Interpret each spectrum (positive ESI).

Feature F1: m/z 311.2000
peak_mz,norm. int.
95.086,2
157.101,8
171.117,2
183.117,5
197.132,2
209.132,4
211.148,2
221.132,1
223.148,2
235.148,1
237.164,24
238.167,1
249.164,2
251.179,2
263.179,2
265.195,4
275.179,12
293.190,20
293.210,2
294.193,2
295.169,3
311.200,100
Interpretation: Composition C21H27O2+; not identified further. Estimated probability 1.00. Observed at 49.4 min.
Assigned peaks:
311.200 precursor
295.169 C20H23O2+ (loss of CH4)
293.190 C21H25O+ (loss of H2O)
275.179 C21H23+ (loss of 2 H2O)
265.195 C20H25+ (loss of CH2O2)
263.179 C20H23+ (loss of CH4O2)
251.179 C19H23+ (loss of C2H4O2)
249.164 C19H21+ (loss of C2H6O2)
237.164 C18H21+ (loss of C3H6O2)
235.148 C18H19+ (loss of C3H8O2)
223.148 C17H19+ (loss of C4H8O2)
221.132 C17H17+ (loss of C4H10O2)
211.148 C16H19+ (loss of C5H8O2)
209.132 C16H17+ (loss of C5H10O2)
197.132 C15H17+ (loss of C6H10O2)
183.117 C14H15+ (loss of C7H12O2)
171.117 C13H15+ (loss of C8H12O2)
157.101 C12H13+ (loss of C9H14O2)
95.086 C7H11+

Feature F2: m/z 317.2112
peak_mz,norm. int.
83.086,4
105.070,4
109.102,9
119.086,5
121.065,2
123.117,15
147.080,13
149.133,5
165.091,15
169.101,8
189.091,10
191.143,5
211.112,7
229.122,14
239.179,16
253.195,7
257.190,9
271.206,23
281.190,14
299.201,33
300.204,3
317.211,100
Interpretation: Composition C20H29O3+; not identified further. Estimated probability 1.00. Observed at 49.4 min.
Assigned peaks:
317.211 precursor
299.201 C20H27O2+ (loss of H2O)
281.190 C20H25O+ (loss of 2 H2O)
271.206 C19H27O+ (loss of CH2O2)
257.190 C18H25O+ (loss of C2H4O2)
253.195 C19H25+ (loss of CH2O2 + H2O)
239.179 C18H23+ (loss of C2H6O3)
229.122 C15H17O2+ (loss of C5H12O)
191.143 C13H19O+ (loss of C7H10O2)
189.091 C12H13O2+ (loss of C8H16O)
169.101 C13H13+ (loss of C7H16O3)
165.091 C10H13O2+ (loss of C10H16O)
149.133 C11H17+ (loss of C9H12O3)
147.080 C10H11O+ (loss of C10H18O2)
123.117 C9H15+ (loss of C11H14O3)
121.065 C8H9O+ (loss of C12H20O2)
119.086 C9H11+ (loss of C11H18O3)
109.102 C8H13+
105.070 C8H9+
83.086 C6H11+

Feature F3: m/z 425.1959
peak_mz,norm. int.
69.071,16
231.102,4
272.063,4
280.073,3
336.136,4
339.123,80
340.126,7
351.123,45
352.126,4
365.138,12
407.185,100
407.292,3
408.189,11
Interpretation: Composition C25H29O6+; not identified further. Estimated probability 1.00. Observed at 49.5 min.
Assigned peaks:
407.185 C25H27O5+ (loss of H2O)
365.138 C22H21O5+ (loss of C3H8O)
351.123 C21H19O5+ (loss of C4H10O)
339.123 C20H19O5+ (loss of C5H10O)
231.102 C14H15O3+ (loss of C11H14O3)
69.071 C5H9+

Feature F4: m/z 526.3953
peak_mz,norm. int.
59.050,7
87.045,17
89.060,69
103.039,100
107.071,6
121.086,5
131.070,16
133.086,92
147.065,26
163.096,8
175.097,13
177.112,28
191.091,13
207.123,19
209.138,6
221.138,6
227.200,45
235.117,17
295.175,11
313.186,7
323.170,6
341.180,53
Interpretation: Ion C26H56NO9+, likely [M+NH4]+ of C26H52O9; structure open. Likely class: Carboxylic acids and derivatives. Estimated probability 0.96. Observed at 49.5 min.
Assigned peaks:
341.180 C14H29O9+ (loss of C12H27N)
313.186 C13H29O8+
295.175 C13H27O7+
235.117 C10H19O6+
227.200 C14H27O2+
221.138 C10H21O5+
209.138 C9H21O5+
207.123 C9H19O5+
191.091 C8H15O5+
177.112 C8H17O4+
175.097 C8H15O4+
163.096 C7H15O4+
147.065 C6H11O4+
133.086 C6H13O3+
131.070 C6H11O3+
121.086 C5H13O3+
107.071 C4H11O3+
103.039 C4H7O3+
89.060 C4H9O2+
87.045 C4H7O2+
59.050 C3H7O+

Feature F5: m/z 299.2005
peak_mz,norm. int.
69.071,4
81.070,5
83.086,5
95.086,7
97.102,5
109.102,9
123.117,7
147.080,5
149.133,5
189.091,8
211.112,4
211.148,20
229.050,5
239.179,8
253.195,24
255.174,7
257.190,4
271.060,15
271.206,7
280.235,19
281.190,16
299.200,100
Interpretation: Composition C20H27O2+; not identified further. Estimated probability 1.00. Observed at 49.6 min.
Assigned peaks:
299.200 precursor
281.190 C20H25O+ (loss of H2O)
271.206 C19H27O+ (loss of CO)
257.190 C18H25O+ (loss of C2H2O)
255.174 C18H23O+ (loss of C2H4O)
253.195 C19H25+ (loss of CH2O2)
239.179 C18H23+ (loss of C2H4O2)
211.148 C16H19+ (loss of C4H8O2)
211.112 C15H15O+ (loss of C5H12O)
189.091 C12H13O2+ (loss of C8H14)
149.133 C11H17+ (loss of C9H10O2)
147.080 C10H11O+ (loss of C10H16O)
123.117 C9H15+ (loss of C11H12O2)
109.102 C8H13+ (loss of C12H14O2)
97.102 C7H13+
95.086 C7H11+
83.086 C6H11+
81.070 C6H9+
69.071 C5H9+

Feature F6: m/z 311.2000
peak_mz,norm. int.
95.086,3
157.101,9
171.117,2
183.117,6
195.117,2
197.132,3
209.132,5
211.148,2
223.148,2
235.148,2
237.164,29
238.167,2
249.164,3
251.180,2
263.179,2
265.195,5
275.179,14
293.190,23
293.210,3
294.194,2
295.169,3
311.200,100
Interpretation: Composition C21H27O2+; not identified further. Estimated probability 1.00. Observed at 49.6 min.
Assigned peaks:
311.200 precursor
295.169 C20H23O2+ (loss of CH4)
293.190 C21H25O+ (loss of H2O)
275.179 C21H23+ (loss of 2 H2O)
265.195 C20H25+ (loss of CH2O2)
263.179 C20H23+ (loss of CH4O2)
251.180 C19H23+ (loss of C2H4O2)
249.164 C19H21+ (loss of C2H6O2)
237.164 C18H21+ (loss of C3H6O2)
235.148 C18H19+ (loss of C3H8O2)
223.148 C17H19+ (loss of C4H8O2)
211.148 C16H19+ (loss of C5H8O2)
209.132 C16H17+ (loss of C5H10O2)
197.132 C15H17+ (loss of C6H10O2)
195.117 C15H15+ (loss of C6H12O2)
183.117 C14H15+ (loss of C7H12O2)
171.117 C13H15+ (loss of C8H12O2)
157.101 C12H13+ (loss of C9H14O2)
95.086 C7H11+

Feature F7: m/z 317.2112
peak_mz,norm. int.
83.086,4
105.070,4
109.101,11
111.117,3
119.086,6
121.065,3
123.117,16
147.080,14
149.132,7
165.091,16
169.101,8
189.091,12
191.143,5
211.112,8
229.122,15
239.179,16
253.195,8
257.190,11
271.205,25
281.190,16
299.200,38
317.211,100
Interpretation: Composition C20H29O3+; not identified further. Estimated probability 1.00. Observed at 49.7 min.
Assigned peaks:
317.211 precursor
299.200 C20H27O2+ (loss of H2O)
281.190 C20H25O+ (loss of 2 H2O)
271.205 C19H27O+ (loss of CH2O2)
257.190 C18H25O+ (loss of C2H4O2)
253.195 C19H25+ (loss of CH2O2 + H2O)
239.179 C18H23+ (loss of C2H6O3)
229.122 C15H17O2+ (loss of C5H12O)
191.143 C13H19O+ (loss of C7H10O2)
189.091 C12H13O2+ (loss of C8H16O)
169.101 C13H13+ (loss of C7H16O3)
165.091 C10H13O2+ (loss of C10H16O)
149.132 C11H17+ (loss of C9H12O3)
147.080 C10H11O+ (loss of C10H18O2)
123.117 C9H15+ (loss of C11H14O3)
121.065 C8H9O+ (loss of C12H20O2)
119.086 C9H11+ (loss of C11H18O3)
111.117 C8H15+
109.101 C8H13+
105.070 C8H9+
83.086 C6H11+

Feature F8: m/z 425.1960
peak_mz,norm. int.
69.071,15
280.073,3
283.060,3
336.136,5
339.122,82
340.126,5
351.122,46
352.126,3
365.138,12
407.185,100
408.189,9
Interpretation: Composition C25H29O6+; not identified further. Estimated probability 1.00. Observed at 49.7 min.
Assigned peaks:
407.185 C25H27O5+ (loss of H2O)
365.138 C22H21O5+ (loss of C3H8O)
351.122 C21H19O5+ (loss of C4H10O)
339.122 C20H19O5+ (loss of C5H10O)
69.071 C5H9+

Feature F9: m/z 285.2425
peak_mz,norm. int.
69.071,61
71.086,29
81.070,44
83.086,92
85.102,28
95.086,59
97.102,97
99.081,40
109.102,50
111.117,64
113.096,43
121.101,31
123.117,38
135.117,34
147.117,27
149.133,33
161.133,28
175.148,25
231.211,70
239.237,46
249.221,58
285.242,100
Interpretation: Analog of 16-hydroxypalmitic acid (O=C(O)CCCCCCCCCCCCCCCO); mass difference +12.0000, +C. 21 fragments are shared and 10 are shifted. Ion C17H33O3+, neutral C17H32O3. The formula is firmer than the structure. Observed at 49.8 min.
Assigned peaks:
285.242 precursor
249.221 C17H29O+ (loss of 2 H2O)
231.211 C17H27+ (loss of 3 H2O)
149.133 C11H17+ (loss of C6H16O3)
147.117 C11H15+ (loss of C6H18O3)
135.117 C10H15+ (loss of C7H18O3)
123.117 C9H15+ (loss of C8H18O3)
121.101 C9H13+ (loss of C8H20O3)
111.117 C8H15+ (loss of C9H18O3)
109.102 C8H13+ (loss of C9H20O3)
99.081 C6H11O+ (loss of C11H22O2)
97.102 C7H13+ (loss of C10H20O3)
95.086 C7H11+ (loss of C10H22O3)
85.102 C6H13+
83.086 C6H11+
81.070 C6H9+
71.086 C5H11+
69.071 C5H9+

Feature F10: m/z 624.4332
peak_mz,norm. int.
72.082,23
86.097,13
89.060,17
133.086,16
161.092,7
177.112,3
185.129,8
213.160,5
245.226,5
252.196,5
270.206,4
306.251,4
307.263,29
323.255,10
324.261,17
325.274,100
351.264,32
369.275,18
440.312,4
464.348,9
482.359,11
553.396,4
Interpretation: Ion C32H58N5O7+, likely [M+H]+ of C32H57N5O7; structure open. Likely class: Peptidomimetics. Estimated probability 0.96. Observed at 49.8 min.
Structure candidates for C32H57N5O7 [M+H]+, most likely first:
emericellamide F, CCCCCCCCC(C)C1CC(=O)NCC(=O)NC(C(C)C)C(=O)NC(CC(C)C)C(=O)NC(C)C(=O)NC(C)C(=O)O1, p=24%
emericellamide E, CCCCCCCCCC1OC(=O)C(C)NC(=O)C(C)NC(=O)C(CC(C)C)NC(=O)C(C(C)C)NC(=O)CNC(=O)C1C, p=11%
not listed, p=65%
Assigned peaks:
482.359 C26H48N3O5+ (loss of C6H10N2O2)
464.348 C26H46N3O4+ (loss of C6H12N2O3)
369.275 C20H37N2O4+
351.264 C20H35N2O3+
325.274 C20H37O3+
324.261 C13H34N5O4+
323.255 C15H35N2O5+
307.263 C20H35O2+
252.196 C15H26NO2+
245.226 C18H29+
213.160 C11H21N2O2+
185.129 C9H17N2O2+
161.092 C6H13N2O3+
86.097 C5H12N+
72.082 C4H10N+

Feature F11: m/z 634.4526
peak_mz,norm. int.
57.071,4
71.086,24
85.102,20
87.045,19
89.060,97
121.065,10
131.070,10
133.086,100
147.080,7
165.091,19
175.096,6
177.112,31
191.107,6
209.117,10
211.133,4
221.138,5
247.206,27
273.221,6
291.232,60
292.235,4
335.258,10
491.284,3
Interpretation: Level 2: Nonoxynol-9 | C33H60O10 | [M+NH4]+ | CCCCCCCCCc1ccc(OCCOCCOCCOCCOCCOCCOCCOCCOCCO)cc1. Observed at 49.8 min.
Assigned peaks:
491.284 C24H43O10+ (loss of C9H21N)
335.258 C21H35O3+
291.232 C19H31O2+
273.221 C19H29O+
247.206 C17H27O+
221.138 C10H21O5+
211.133 C12H19O3+
209.117 C12H17O3+
191.107 C12H15O2+
177.112 C8H17O4+
175.096 C8H15O4+
165.091 C10H13O2+
147.080 C10H11O+
133.086 C6H13O3+
131.070 C6H11O3+
121.065 C8H9O+
89.060 C4H9O2+
87.045 C4H7O2+
85.102 C6H13+
71.086 C5H11+
57.071 C4H9+

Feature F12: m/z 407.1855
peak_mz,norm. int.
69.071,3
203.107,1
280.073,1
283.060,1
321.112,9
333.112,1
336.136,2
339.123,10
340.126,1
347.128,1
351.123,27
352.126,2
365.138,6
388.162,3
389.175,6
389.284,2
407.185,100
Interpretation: Composition C25H27O5+; not identified further. Estimated probability 1.00. Observed at 49.9 min.
Assigned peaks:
407.185 precursor
389.175 C25H25O4+ (loss of H2O)
365.138 C22H21O5+ (loss of C3H6)
351.123 C21H19O5+ (loss of C4H8)
339.123 C20H19O5+ (loss of C5H8)
321.112 C20H17O4+ (loss of C5H10O)
69.071 C5H9+

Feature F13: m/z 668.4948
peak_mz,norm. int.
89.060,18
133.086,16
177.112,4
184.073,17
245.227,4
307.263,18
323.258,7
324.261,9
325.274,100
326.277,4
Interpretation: Ion C34H70NO11+, likely [M+NH4]+ of C34H66O11; structure open. Estimated probability 0.90. Observed at 50.0 min.
Assigned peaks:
325.274 C20H37O3+
323.258 C20H35O3+
307.263 C20H35O2+
184.073 C9H12O4+•
177.112 C8H17O4+
133.086 C6H13O3+
89.060 C4H9O2+

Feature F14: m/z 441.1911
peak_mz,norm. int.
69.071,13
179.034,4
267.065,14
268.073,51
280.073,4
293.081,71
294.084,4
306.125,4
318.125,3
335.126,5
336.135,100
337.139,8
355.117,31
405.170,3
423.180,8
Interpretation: Ion C25H29O7+, likely [M+H]+ of C25H28O7; structure open. Likely class: Benzopyrans. Estimated probability 0.95. Observed at 50.0 min.
Assigned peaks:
423.180 C25H27O6+ (loss of H2O)
355.117 C20H19O6+ (loss of C5H10O)
336.135 C21H20O4+•
293.081 C18H13O4+ (loss of C7H16O3)
268.073 C16H12O4+•
267.065 C16H11O4+ (loss of C9H18O3)
69.071 C5H9+

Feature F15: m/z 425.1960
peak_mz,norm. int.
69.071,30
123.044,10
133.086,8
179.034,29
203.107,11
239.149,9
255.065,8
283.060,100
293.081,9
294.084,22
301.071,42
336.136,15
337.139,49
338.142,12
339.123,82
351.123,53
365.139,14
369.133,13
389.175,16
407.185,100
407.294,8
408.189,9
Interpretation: Composition C25H29O6+; not identified further. Estimated probability 1.00. Observed at 50.0 min.
Assigned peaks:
407.185 C25H27O5+ (loss of H2O)
389.175 C25H25O4+ (loss of 2 H2O)
369.133 C21H21O6+ (loss of C4H8)
365.139 C22H21O5+ (loss of C3H8O)
351.123 C21H19O5+ (loss of C4H10O)
339.123 C20H19O5+ (loss of C5H10O)
336.136 C21H20O4+•
301.071 C16H13O6+ (loss of C9H16)
293.081 C18H13O4+ (loss of C7H16O2)
283.060 C16H11O5+ (loss of C9H18O)
255.065 C15H11O4+ (loss of C10H18O2)
203.107 C13H15O2+
179.034 C9H7O4+
123.044 C7H7O2+
69.071 C5H9+

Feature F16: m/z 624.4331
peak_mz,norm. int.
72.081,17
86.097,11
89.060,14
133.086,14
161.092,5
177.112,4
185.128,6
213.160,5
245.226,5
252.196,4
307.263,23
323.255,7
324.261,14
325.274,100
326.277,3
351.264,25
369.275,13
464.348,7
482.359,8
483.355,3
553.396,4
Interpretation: Ion C32H58N5O7+, likely [M+H]+ of C32H57N5O7; structure open. Likely class: Peptidomimetics. Estimated probability 0.95. Observed at 50.1 min.
Structure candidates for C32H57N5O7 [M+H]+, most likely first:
emericellamide F, CCCCCCCCC(C)C1CC(=O)NCC(=O)NC(C(C)C)C(=O)NC(CC(C)C)C(=O)NC(C)C(=O)NC(C)C(=O)O1, p=24%
emericellamide E, CCCCCCCCCC1OC(=O)C(C)NC(=O)C(C)NC(=O)C(CC(C)C)NC(=O)C(C(C)C)NC(=O)CNC(=O)C1C, p=11%
not listed, p=65%
Assigned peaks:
482.359 C26H48N3O5+ (loss of C6H10N2O2)
464.348 C26H46N3O4+ (loss of C6H12N2O3)
369.275 C20H37N2O4+
325.274 C20H37O3+
324.261 C13H34N5O4+
323.255 C15H35N2O5+
307.263 C20H35O2+
252.196 C15H26NO2+
245.226 C18H29+
213.160 C11H21N2O2+
185.128 C9H17N2O2+
161.092 C6H13N2O3+
86.097 C5H12N+
72.081 C4H10N+

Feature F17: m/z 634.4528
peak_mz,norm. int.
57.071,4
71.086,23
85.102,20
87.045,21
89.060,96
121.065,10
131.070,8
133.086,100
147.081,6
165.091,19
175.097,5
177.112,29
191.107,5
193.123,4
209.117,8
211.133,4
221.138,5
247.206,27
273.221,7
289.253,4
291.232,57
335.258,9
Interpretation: Nonoxynol-9, C33H60O10, [M+NH4]+, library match (level 2). SMILES O(CCOCCOCCOCCOCCOCCOCCOCCOCCO)c1ccc(CCCCCCCCC)cc1. Observed at 50.1 min.
Assigned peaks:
335.258 C21H35O3+
291.232 C19H31O2+
273.221 C19H29O+
247.206 C17H27O+
221.138 C10H21O5+
211.133 C12H19O3+
209.117 C12H17O3+
193.123 C12H17O2+
191.107 C12H15O2+
177.112 C8H17O4+
175.097 C8H15O4+
165.091 C10H13O2+
147.081 C10H11O+
133.086 C6H13O3+
131.070 C6H11O3+
121.065 C8H9O+
89.060 C4H9O2+
87.045 C4H7O2+
85.102 C6H13+
71.086 C5H11+
57.071 C4H9+

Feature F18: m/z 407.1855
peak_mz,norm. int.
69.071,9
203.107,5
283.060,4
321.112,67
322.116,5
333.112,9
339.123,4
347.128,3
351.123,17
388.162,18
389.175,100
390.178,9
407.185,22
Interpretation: Composition C25H27O5+; not identified further. Estimated probability 1.00. Observed at 50.1 min.
Assigned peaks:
407.185 precursor
389.175 C25H25O4+ (loss of H2O)
351.123 C21H19O5+ (loss of C4H8)
339.123 C20H19O5+ (loss of C5H8)
333.112 C21H17O4+ (loss of C4H10O)
321.112 C20H17O4+ (loss of C5H10O)
203.107 C13H15O2+
69.071 C5H9+

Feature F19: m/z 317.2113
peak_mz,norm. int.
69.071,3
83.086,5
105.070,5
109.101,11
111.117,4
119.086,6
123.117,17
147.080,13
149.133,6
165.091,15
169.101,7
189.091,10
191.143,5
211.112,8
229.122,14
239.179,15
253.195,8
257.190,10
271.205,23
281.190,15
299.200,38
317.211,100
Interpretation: Composition C20H29O3+; not identified further. Estimated probability 1.00. Observed at 50.2 min.
Assigned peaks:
317.211 precursor
299.200 C20H27O2+ (loss of H2O)
281.190 C20H25O+ (loss of 2 H2O)
271.205 C19H27O+ (loss of CH2O2)
257.190 C18H25O+ (loss of C2H4O2)
253.195 C19H25+ (loss of CH2O2 + H2O)
239.179 C18H23+ (loss of C2H6O3)
229.122 C15H17O2+ (loss of C5H12O)
191.143 C13H19O+ (loss of C7H10O2)
189.091 C12H13O2+ (loss of C8H16O)
169.101 C13H13+ (loss of C7H16O3)
165.091 C10H13O2+ (loss of C10H16O)
149.133 C11H17+ (loss of C9H12O3)
147.080 C10H11O+ (loss of C10H18O2)
123.117 C9H15+ (loss of C11H14O3)
119.086 C9H11+ (loss of C11H18O3)
111.117 C8H15+
109.101 C8H13+
105.070 C8H9+
83.086 C6H11+
69.071 C5H9+

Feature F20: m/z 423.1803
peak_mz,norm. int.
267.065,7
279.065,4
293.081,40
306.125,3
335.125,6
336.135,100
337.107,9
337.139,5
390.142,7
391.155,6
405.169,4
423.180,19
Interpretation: Ion C25H27O6+, likely [M+H]+ of C25H26O6; structure open. Likely class: Benzopyrans. Estimated probability 0.98. Observed at 50.2 min.
Assigned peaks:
423.180 precursor
405.169 C25H25O5+ (loss of H2O)
391.155 C24H23O5+ (loss of CH4O)
337.107 C20H17O5+ (loss of C5H10O)
336.135 C21H20O4+•
293.081 C18H13O4+ (loss of C7H14O2)
267.065 C16H11O4+ (loss of C9H16O2)

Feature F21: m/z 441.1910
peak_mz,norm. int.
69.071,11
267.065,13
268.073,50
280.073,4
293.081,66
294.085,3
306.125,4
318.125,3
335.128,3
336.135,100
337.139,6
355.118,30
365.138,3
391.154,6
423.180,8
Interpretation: Ion C25H29O7+, likely [M+H]+ of C25H28O7; structure open. Estimated probability 0.97. Observed at 50.2 min.
Assigned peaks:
423.180 C25H27O6+ (loss of H2O)
391.154 C24H23O5+ (loss of CH6O2)
355.118 C20H19O6+ (loss of C5H10O)
336.135 C21H20O4+•
293.081 C18H13O4+ (loss of C7H16O3)
268.073 C16H12O4+•
267.065 C16H11O4+ (loss of C9H18O3)
69.071 C5H9+

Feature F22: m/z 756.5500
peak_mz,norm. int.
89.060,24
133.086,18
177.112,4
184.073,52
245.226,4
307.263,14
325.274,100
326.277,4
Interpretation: [M+H]+ of PC 34:3, C42H78NO8P (rule-based lipid annotation). Observed at 50.3 min.
Assigned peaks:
325.274 C20H37O3+
307.263 C20H35O2+
184.073 C5H15NO4P+

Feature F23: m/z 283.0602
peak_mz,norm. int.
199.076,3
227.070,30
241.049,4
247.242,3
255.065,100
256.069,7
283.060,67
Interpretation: Composition C16H11O5+; not identified further. Estimated probability 0.98. Observed at 50.4 min.
Assigned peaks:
283.060 precursor
255.065 C15H11O4+ (loss of CO)
227.070 C14H11O3+ (loss of C2O2)

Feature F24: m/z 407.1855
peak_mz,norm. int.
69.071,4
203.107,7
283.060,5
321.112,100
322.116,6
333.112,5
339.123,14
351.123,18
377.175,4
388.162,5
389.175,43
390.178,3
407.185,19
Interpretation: Composition C25H27O5+; not identified further. Estimated probability 1.00. Observed at 50.4 min.
Assigned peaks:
407.185 precursor
389.175 C25H25O4+ (loss of H2O)
377.175 C24H25O4+ (loss of CH2O)
351.123 C21H19O5+ (loss of C4H8)
339.123 C20H19O5+ (loss of C5H8)
333.112 C21H17O4+ (loss of C4H10O)
321.112 C20H17O4+ (loss of C5H10O)
283.060 C16H11O5+ (loss of C9H16)
203.107 C13H15O2+
69.071 C5H9+

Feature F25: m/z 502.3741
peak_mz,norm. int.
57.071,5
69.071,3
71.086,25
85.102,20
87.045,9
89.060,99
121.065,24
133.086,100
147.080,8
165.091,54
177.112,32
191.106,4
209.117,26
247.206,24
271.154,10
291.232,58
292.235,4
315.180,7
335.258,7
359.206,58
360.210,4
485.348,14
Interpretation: Composition C27H52NO7+; not identified further. Likely class: Benzene and substituted derivatives. Estimated probability 1.00. Observed at 50.5 min.
Assigned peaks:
485.348 C27H49O7+ (loss of NH3)
359.206 C18H31O7+ (loss of C9H21N)
315.180 C16H27O6+ (loss of C11H25NO)
271.154 C14H23O5+
247.206 C17H27O+
209.117 C12H17O3+
165.091 C10H13O2+
147.080 C10H11O+
121.065 C8H9O+
87.045 C4H7O2+
85.102 C6H13+
71.086 C5H11+
57.071 C4H9+

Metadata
Species: Aspergillus nidulans
MS platform: Q Exactive
Preparation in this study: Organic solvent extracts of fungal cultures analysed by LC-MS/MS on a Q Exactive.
Genotype: wild type
Extract: organic solvent extract
Strain: FGSC A4
Data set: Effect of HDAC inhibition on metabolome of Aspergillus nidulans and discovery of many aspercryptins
